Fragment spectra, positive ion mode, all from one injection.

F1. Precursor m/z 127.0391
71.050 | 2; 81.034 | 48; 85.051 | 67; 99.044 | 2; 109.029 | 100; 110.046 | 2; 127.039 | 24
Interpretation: Composition C6H7O3+; not identified further. Likely class: Phenols. Retention 3.5 min.
Peak formulas, by exact mass: m/z 127.039 precursor | m/z 109.029 C6H5O2+ (loss of H2O) | m/z 81.034 C5H5O+ (loss of CH2O2)

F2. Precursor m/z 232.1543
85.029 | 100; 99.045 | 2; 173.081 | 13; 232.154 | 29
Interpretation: Composition C11H22NO4+; not identified further. Retention 3.6 min.
Peak formulas, by exact mass: m/z 232.154 precursor | m/z 173.081 C8H13O4+ (loss of C3H9N) | m/z 85.029 C4H5O2+

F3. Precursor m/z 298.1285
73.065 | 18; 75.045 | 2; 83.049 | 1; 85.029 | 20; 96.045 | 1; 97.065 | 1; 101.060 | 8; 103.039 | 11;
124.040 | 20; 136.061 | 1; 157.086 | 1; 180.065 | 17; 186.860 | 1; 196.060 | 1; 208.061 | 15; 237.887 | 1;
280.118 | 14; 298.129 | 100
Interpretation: Composition C14H20NO6+; not identified further. Retention 3.8 min.
Peak formulas, by exact mass: m/z 298.129 precursor | m/z 280.118 C14H18NO5+ (loss of H2O) | m/z 208.061 C10H10NO4+ (loss of C4H10O2) | m/z 196.060 C9H10NO4+ | m/z 180.065 C9H10NO3+ | m/z 157.086 C8H13O3+ | m/z 124.040 C6H6NO2+ | m/z 103.039 C4H7O3+ | m/z 101.060 C5H9O2+ | m/z 97.065 C6H9O+ | m/z 85.029 C4H5O2+ | m/z 75.045 C3H7O2+ | m/z 73.065 C4H9O+

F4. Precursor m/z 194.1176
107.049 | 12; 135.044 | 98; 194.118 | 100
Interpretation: Composition C11H16NO2+; not identified further. Retention 3.8 min.
Peak formulas, by exact mass: m/z 194.118 precursor | m/z 135.044 C8H7O2+ (loss of C3H9N) | m/z 107.049 C7H7O+ (loss of C4H9NO)

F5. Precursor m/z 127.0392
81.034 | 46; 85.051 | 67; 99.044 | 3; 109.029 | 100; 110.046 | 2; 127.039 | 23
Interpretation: Composition C6H7O3+; not identified further. Likely class: Phenols. Retention 3.9 min.
Peak formulas, by exact mass: m/z 127.039 precursor | m/z 109.029 C6H5O2+ (loss of H2O) | m/z 81.034 C5H5O+ (loss of CH2O2)

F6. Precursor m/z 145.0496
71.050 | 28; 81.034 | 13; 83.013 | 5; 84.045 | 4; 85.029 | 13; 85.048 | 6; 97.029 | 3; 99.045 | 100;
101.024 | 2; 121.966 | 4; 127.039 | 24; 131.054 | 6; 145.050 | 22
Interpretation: Composition C6H9O4+; not identified further. Retention 3.9 min.
Peak formulas, by exact mass: m/z 145.050 precursor | m/z 127.039 C6H7O3+ (loss of H2O) | m/z 99.045 C5H7O2+ (loss of CH2O2) | m/z 85.029 C4H5O2+ (loss of C2H4O2) | m/z 83.013 C4H3O2+ (loss of C2H6O2) | m/z 81.034 C5H5O+ (loss of CH2O2 + H2O) | m/z 71.050 C4H7O+ (loss of C2H2O3)

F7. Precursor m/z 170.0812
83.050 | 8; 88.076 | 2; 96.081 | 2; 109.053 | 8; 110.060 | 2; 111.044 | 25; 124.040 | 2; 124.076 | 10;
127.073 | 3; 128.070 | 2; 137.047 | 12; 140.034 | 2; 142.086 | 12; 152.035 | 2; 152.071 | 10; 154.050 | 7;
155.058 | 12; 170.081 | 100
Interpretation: C8H12NO3+; most likely C8H11NO3 as [M+H]+. No structure assigned. Retention 4.0 min.
Peak formulas, by exact mass: m/z 170.081 precursor | m/z 155.058 C7H9NO3+• | m/z 154.050 C7H8NO3+ (loss of CH4) | m/z 152.071 C8H10NO2+ (loss of H2O) | m/z 142.086 C7H12NO2+ (loss of CO) | m/z 140.034 C6H6NO3+ (loss of C2H6) | m/z 137.047 C7H7NO2+• | m/z 128.070 C6H10NO2+ (loss of C2H2O) | m/z 124.076 C7H10NO+ (loss of CH2O2) | m/z 124.040 C6H6NO2+ (loss of C2H6O) | m/z 111.044 C6H7O2+ (loss of C2H5NO) | m/z 110.060 C6H8NO+ (loss of C2H4O2) | m/z 109.053 C6H7NO+• | m/z 96.081 C6H10N+ (loss of C2H2O3) | m/z 88.076 C4H10NO+ (loss of C4H2O2) | m/z 83.050 C5H7O+ (loss of C3H5NO2)

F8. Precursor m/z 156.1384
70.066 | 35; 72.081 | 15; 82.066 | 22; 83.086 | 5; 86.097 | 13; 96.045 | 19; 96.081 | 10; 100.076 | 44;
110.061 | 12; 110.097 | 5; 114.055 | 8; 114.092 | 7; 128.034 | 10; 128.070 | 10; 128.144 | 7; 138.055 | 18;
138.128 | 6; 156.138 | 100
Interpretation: Composition C9H18NO+; not identified further. Retention 4.1 min.
Peak formulas, by exact mass: m/z 156.138 precursor | m/z 138.128 C9H16N+ (loss of H2O) | m/z 128.144 C8H18N+ (loss of CO) | m/z 114.092 C6H12NO+ (loss of C3H6) | m/z 110.097 C7H12N+ (loss of C2H6O) | m/z 100.076 C5H10NO+ (loss of C4H8) | m/z 96.081 C6H10N+ (loss of C3H8O) | m/z 86.097 C5H12N+ (loss of C4H6O) | m/z 83.086 C6H11+ (loss of C3H7NO) | m/z 82.066 C5H8N+ (loss of C4H10O) | m/z 72.081 C4H10N+ (loss of C5H8O) | m/z 70.066 C4H8N+ (loss of C5H10O)

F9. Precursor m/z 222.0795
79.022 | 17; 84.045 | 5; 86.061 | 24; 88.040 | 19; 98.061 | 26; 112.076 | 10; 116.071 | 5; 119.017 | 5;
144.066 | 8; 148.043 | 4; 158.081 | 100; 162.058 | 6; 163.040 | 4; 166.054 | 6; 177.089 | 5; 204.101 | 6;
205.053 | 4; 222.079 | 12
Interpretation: C8H16NO4S+; most likely C8H15NO4S as [M+H]+. No structure assigned. Retention 4.1 min.
Peak formulas, by exact mass: m/z 222.079 precursor | m/z 166.054 C5H12NO3S+ (loss of C3H4O) | m/z 162.058 C6H12NO2S+ (loss of C2H4O2) | m/z 158.081 C7H12NO3+ (loss of CH4OS) | m/z 144.066 C6H10NO3+ (loss of C2H6OS) | m/z 119.017 C4H7O2S+ | m/z 116.071 C5H10NO2+ | m/z 112.076 C6H10NO+ | m/z 98.061 C5H8NO+ | m/z 88.040 C3H6NO2+ | m/z 86.061 C4H8NO+ | m/z 84.045 C4H6NO+ | m/z 79.022 C2H7OS+

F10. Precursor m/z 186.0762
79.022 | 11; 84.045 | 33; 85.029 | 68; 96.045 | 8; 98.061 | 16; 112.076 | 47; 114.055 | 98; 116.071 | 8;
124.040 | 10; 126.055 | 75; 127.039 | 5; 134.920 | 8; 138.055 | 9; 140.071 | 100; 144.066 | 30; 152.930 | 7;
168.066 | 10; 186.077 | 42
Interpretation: Composition C8H12NO4+; not identified further. Retention 4.2 min.
Peak formulas, by exact mass: m/z 186.077 precursor | m/z 168.066 C8H10NO3+ (loss of H2O) | m/z 144.066 C6H10NO3+ (loss of C2H2O) | m/z 140.071 C7H10NO2+ (loss of CH2O2) | m/z 138.055 C7H8NO2+ (loss of CH4O2) | m/z 127.039 C6H7O3+ (loss of C2H5NO) | m/z 126.055 C6H8NO2+ (loss of C2H4O2) | m/z 124.040 C6H6NO2+ (loss of C2H6O2) | m/z 116.071 C5H10NO2+ (loss of C3H2O2) | m/z 114.055 C5H8NO2+ (loss of C3H4O2) | m/z 112.076 C6H10NO+ (loss of C2H2O3) | m/z 98.061 C5H8NO+ (loss of C3H4O3) | m/z 96.045 C5H6NO+ (loss of C3H6O3) | m/z 85.029 C4H5O2+ | m/z 84.045 C4H6NO+

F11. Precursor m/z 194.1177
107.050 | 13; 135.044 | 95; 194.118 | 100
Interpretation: Composition C11H16NO2+; not identified further. Retention 4.2 min.
Peak formulas, by exact mass: m/z 194.118 precursor | m/z 135.044 C8H7O2+ (loss of C3H9N) | m/z 107.050 C7H7O+ (loss of C4H9NO)

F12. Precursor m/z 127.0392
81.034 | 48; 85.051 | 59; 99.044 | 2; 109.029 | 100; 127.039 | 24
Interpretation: Composition C6H7O3+; not identified further. Likely class: Phenols. Retention 4.3 min.
Peak formulas, by exact mass: m/z 127.039 precursor | m/z 109.029 C6H5O2+ (loss of H2O) | m/z 81.034 C5H5O+ (loss of CH2O2)

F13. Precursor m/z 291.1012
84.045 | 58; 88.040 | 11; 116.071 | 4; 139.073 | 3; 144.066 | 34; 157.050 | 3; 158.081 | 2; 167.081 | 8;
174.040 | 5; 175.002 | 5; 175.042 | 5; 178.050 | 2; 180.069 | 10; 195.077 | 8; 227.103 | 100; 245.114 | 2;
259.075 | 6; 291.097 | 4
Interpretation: Composition C11H19N2O5S+; not identified further. Likely class: Carboxylic acids and derivatives. Retention 4.3 min.
Peak formulas, by exact mass: m/z 259.075 C10H15N2O4S+ (loss of CH4O) | m/z 227.103 C10H15N2O4+ (loss of CH4OS) | m/z 195.077 C9H11N2O3+ (loss of C2H8O2S) | m/z 180.069 C6H14NO3S+ | m/z 175.042 C7H11O3S+ | m/z 174.040 C6H8NO5+ | m/z 167.081 C8H11N2O2+ | m/z 144.066 C6H10NO3+ | m/z 88.040 C3H6NO2+ | m/z 84.045 C4H6NO+

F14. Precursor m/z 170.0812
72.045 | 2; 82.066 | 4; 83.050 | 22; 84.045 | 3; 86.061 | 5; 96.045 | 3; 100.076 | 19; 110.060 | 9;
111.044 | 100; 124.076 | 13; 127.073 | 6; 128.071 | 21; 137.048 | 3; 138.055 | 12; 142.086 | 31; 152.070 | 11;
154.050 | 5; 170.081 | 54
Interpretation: Composition C8H12NO3+; not identified further. Retention 4.3 min.
Peak formulas, by exact mass: m/z 170.081 precursor | m/z 154.050 C7H8NO3+ (loss of CH4) | m/z 152.070 C8H10NO2+ (loss of H2O) | m/z 142.086 C7H12NO2+ (loss of CO) | m/z 138.055 C7H8NO2+ (loss of CH4O) | m/z 128.071 C6H10NO2+ (loss of C2H2O) | m/z 124.076 C7H10NO+ (loss of CH2O2) | m/z 111.044 C6H7O2+ (loss of C2H5NO) | m/z 110.060 C6H8NO+ (loss of C2H4O2) | m/z 100.076 C5H10NO+ (loss of C3H2O2) | m/z 86.061 C4H8NO+ (loss of C4H4O2) | m/z 83.050 C5H7O+ (loss of C3H5NO2)

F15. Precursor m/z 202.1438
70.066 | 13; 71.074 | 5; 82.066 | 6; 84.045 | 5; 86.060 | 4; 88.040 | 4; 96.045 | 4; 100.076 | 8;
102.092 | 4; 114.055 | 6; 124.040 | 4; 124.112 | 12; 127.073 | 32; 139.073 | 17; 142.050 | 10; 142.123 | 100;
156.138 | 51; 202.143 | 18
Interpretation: C10H20NO3+; most likely C10H19NO3 as [M+H]+. No structure assigned. Likely class: Carboxylic acids and derivatives. Retention 4.4 min.
Peak formulas, by exact mass: m/z 202.143 precursor | m/z 156.138 C9H18NO+ (loss of CH2O2) | m/z 142.123 C8H16NO+ (loss of C2H4O2) | m/z 124.112 C8H14N+ (loss of C2H6O3) | m/z 114.055 C5H8NO2+ (loss of C5H12O) | m/z 102.092 C5H12NO+ | m/z 100.076 C5H10NO+ | m/z 96.045 C5H6NO+ | m/z 88.040 C3H6NO2+ | m/z 86.060 C4H8NO+ | m/z 84.045 C4H6NO+ | m/z 82.066 C5H8N+ | m/z 70.066 C4H8N+
Candidates for C10H19NO3 [M+H]+, with the chance of each: CC(=O)C(C)NC(CC(C)C)C(=O)O (in silico) 0.13 | CC(=O)CC(C)NC(C(=O)O)C(C)C 0.04 | CCC(C)C(NC(C)C(C)=O)C(=O)O (in silico) 0.03 | something else 0.80

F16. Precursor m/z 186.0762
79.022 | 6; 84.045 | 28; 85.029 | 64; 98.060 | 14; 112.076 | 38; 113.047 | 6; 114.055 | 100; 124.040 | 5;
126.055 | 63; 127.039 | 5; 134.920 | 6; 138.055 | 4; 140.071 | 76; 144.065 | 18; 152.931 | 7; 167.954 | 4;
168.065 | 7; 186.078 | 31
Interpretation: Composition C8H12NO4+; not identified further. Retention 4.6 min.
Peak formulas, by exact mass: m/z 186.078 precursor | m/z 168.065 C8H10NO3+ (loss of H2O) | m/z 144.065 C6H10NO3+ (loss of C2H2O) | m/z 140.071 C7H10NO2+ (loss of CH2O2) | m/z 138.055 C7H8NO2+ (loss of CH4O2) | m/z 127.039 C6H7O3+ (loss of C2H5NO) | m/z 126.055 C6H8NO2+ (loss of C2H4O2) | m/z 124.040 C6H6NO2+ (loss of C2H6O2) | m/z 114.055 C5H8NO2+ (loss of C3H4O2) | m/z 112.076 C6H10NO+ (loss of C2H2O3) | m/z 98.060 C5H8NO+ (loss of C3H4O3) | m/z 85.029 C4H5O2+ | m/z 84.045 C4H6NO+

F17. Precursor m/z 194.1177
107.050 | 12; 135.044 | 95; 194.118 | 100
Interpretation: Composition C11H16NO2+; not identified further. Retention 4.6 min.
Peak formulas, by exact mass: m/z 194.118 precursor | m/z 135.044 C8H7O2+ (loss of C3H9N) | m/z 107.050 C7H7O+ (loss of C4H9NO)

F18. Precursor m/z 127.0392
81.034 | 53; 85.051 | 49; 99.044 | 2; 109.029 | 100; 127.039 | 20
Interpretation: Composition C6H7O3+; not identified further. Likely class: Phenols. Retention 4.7 min.
Peak formulas, by exact mass: m/z 127.039 precursor | m/z 109.029 C6H5O2+ (loss of H2O) | m/z 81.034 C5H5O+ (loss of CH2O2)

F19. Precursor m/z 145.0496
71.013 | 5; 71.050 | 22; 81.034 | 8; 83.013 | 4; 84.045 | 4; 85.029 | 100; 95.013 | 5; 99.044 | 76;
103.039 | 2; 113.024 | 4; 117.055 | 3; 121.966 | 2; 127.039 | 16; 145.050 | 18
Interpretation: Composition C6H9O4+; not identified further. Retention 4.8 min.
Peak formulas, by exact mass: m/z 145.050 precursor | m/z 127.039 C6H7O3+ (loss of H2O) | m/z 99.044 C5H7O2+ (loss of CH2O2) | m/z 95.013 C5H3O2+ (loss of CH6O2) | m/z 85.029 C4H5O2+ (loss of C2H4O2) | m/z 81.034 C5H5O+ (loss of CH2O2 + H2O) | m/z 71.050 C4H7O+ (loss of C2H2O3) | m/z 71.013 C3H3O2+ (loss of C3H6O2)

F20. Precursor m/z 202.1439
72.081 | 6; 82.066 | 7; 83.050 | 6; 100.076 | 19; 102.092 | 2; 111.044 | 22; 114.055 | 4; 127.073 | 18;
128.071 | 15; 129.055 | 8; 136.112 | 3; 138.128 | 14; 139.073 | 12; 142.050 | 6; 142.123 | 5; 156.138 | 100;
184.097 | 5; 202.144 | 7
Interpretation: C10H20NO3+; most likely C10H19NO3 as [M+H]+. No structure assigned. Retention 4.9 min.
Peak formulas, by exact mass: m/z 202.144 precursor | m/z 156.138 C9H18NO+ (loss of CH2O2) | m/z 142.123 C8H16NO+ (loss of C2H4O2) | m/z 138.128 C9H16N+ (loss of CH2O2 + H2O) | m/z 129.055 C6H9O3+ (loss of C4H11N) | m/z 128.071 C6H10NO2+ (loss of C4H10O) | m/z 111.044 C6H7O2+ (loss of C4H13NO) | m/z 100.076 C5H10NO+ | m/z 83.050 C5H7O+ | m/z 82.066 C5H8N+ | m/z 72.081 C4H10N+
Candidates for C10H19NO3 [M+H]+, with the chance of each: 2-(butylamino)-5-oxohexanoic acid, CCCCNC(CCC(C)=O)C(=O)O 0.07 | CC(=O)CC(C)NC(C(=O)O)C(C)C 0.03 | something else 0.90

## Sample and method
Species named by the depositors: Streptomyces
Instrument: Q Exactive
Study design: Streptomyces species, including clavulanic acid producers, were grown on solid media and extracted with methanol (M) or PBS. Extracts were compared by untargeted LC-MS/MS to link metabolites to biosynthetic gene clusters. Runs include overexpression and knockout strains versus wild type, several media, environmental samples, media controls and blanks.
Extract: methanol
Title: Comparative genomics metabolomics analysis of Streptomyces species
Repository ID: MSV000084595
